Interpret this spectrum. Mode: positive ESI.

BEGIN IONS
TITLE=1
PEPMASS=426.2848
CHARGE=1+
89.060 100
133.086 50
409.343 34
90.064 33
134.089 28
307.190 19 C18H27O4+
91.064 13
85.102 13 C6H13+
241.154 13
240.152 12
135.090 10
163.039 8 C9H7O3+
251.128 8 C14H19O4+
195.065 7 C10H11O4+
END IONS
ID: Likely formula C23H36O6 ([M+NH4]+, ion C23H40NO6+). RT = 652 s

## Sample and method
Source given for the study: environmental samples
MS platform: Q Exactive
Study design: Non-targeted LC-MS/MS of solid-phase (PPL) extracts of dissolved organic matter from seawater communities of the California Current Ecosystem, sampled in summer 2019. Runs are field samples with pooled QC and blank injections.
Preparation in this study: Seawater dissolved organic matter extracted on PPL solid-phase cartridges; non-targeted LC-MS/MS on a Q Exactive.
Sample metadata: extract: PPL solid-phase extraction; setting: California Current Ecosystem, summer 2019; material: seawater dissolved organic matter, PPL extract
Data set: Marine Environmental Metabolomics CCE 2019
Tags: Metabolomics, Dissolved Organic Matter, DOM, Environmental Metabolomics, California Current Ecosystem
